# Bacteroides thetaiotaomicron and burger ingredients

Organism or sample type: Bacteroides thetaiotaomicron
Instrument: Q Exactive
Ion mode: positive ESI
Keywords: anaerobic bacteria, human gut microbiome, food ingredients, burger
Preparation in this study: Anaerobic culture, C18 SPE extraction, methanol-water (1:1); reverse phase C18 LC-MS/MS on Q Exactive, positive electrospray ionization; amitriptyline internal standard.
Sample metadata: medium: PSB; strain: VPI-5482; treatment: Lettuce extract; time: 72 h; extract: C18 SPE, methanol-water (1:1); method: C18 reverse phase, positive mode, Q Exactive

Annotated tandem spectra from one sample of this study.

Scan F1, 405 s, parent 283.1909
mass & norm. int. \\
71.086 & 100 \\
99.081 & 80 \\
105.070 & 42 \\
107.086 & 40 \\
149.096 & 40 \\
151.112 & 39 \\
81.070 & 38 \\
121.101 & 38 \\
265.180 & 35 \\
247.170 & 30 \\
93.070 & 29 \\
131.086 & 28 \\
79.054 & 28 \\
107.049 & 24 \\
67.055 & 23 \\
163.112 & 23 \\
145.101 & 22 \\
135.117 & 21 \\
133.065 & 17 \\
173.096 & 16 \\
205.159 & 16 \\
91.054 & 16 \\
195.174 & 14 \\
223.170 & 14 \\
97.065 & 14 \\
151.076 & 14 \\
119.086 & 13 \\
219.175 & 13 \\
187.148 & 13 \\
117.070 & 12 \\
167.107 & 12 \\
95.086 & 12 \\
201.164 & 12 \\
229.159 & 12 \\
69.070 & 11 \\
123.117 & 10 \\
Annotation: Level 3: related to the [M+H-H2O]+ ion of Dihydroartemisinin, CC1CCC2C(C)C(O)OC3OC4(C)CCC1C32OO4, with +CH4 (+16.0313 Da). That gives C16H27O4+. Treat the relationship as a lead only.

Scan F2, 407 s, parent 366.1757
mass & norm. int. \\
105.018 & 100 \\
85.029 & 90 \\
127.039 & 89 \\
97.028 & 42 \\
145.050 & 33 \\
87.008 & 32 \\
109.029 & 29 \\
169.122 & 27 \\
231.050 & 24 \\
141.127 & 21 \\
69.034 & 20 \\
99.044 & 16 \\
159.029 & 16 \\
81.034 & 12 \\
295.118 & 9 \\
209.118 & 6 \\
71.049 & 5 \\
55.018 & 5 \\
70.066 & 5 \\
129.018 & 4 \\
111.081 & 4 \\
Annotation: C15H28NO9+; most likely C15H24O9 as [M+NH4]+. No structure assigned. (p = 0.99).
Structure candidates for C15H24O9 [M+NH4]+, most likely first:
- 0.43 CCC=CCCOC1OC(COC(=O)CC(=O)O)C(O)C(O)C1O
- 0.57 none of these

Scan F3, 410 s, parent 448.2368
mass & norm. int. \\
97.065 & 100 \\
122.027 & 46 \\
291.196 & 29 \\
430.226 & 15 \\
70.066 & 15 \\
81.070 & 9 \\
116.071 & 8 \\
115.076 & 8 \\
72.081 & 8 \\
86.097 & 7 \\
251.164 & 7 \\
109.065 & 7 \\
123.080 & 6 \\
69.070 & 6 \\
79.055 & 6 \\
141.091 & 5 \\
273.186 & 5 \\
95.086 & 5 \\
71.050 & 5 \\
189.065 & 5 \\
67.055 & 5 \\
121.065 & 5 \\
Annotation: Best formula C21H37NO7S as [M+H]+; not identified further.

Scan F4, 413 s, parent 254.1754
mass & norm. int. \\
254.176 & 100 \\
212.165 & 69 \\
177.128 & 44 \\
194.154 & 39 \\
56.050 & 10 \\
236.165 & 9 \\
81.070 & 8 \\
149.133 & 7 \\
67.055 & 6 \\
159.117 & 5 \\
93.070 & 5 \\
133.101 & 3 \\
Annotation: Fragment formulas: 236.165 C14H22NO2+, 212.165 C12H22NO2+, 194.154 C12H20NO+, 177.128 C12H17O+, 81.070 C6H9+, 56.050 C3H6N+. Composition C14H24NO3+; not identified further. (p = 0.99)

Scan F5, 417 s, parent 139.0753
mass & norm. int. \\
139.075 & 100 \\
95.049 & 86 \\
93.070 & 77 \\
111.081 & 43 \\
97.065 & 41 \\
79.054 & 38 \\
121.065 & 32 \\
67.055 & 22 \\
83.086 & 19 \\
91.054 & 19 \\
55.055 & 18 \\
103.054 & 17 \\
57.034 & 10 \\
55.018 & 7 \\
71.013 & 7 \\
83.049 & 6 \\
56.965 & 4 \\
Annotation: Composition C8H11O2+; not identified further. (p = 1.00)

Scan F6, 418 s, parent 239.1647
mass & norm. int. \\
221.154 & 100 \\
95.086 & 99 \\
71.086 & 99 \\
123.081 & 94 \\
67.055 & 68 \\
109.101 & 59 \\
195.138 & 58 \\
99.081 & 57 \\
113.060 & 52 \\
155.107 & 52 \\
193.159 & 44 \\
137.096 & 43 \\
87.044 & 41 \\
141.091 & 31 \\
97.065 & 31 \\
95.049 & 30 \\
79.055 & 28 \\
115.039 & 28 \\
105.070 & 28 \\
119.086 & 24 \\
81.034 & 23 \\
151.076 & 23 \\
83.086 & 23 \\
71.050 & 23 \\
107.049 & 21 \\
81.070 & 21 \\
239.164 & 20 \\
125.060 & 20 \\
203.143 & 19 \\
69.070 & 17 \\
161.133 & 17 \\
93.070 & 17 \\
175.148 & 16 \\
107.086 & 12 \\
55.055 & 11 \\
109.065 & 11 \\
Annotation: Main product ions: 221.154 C14H21O2+, 123.081 C8H11O+, 109.101 C8H13+, 95.086 C7H11+, 71.086 C5H11+, 67.055 C5H7+. Composition C14H23O3+; not identified further. (p = 1.00)

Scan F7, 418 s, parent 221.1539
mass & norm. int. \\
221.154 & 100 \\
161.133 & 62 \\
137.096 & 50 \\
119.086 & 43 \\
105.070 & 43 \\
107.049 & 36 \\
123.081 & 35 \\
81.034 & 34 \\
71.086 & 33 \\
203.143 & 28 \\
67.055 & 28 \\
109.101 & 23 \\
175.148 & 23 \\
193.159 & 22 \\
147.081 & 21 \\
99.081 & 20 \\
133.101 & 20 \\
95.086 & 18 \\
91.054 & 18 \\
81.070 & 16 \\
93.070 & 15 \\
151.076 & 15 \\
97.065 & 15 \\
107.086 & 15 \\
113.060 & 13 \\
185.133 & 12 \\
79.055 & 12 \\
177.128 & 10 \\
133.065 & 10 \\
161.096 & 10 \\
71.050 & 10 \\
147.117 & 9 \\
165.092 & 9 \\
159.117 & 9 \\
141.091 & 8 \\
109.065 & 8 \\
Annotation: Composition C14H21O2+; not identified further. (p = 1.00)

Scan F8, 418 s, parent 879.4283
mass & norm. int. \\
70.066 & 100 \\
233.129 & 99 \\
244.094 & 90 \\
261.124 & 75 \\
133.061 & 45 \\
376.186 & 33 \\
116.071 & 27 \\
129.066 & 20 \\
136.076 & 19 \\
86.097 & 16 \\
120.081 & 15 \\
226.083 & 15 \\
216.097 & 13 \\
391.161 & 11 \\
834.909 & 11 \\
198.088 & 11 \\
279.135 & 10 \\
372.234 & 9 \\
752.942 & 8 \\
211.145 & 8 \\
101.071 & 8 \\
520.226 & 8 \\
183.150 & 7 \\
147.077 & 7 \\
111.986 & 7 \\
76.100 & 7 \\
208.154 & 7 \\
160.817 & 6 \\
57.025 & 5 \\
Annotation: C43H59N8O12+; most likely C43H58N8O12 as [M+H]+. No structure assigned. (p = 0.98)
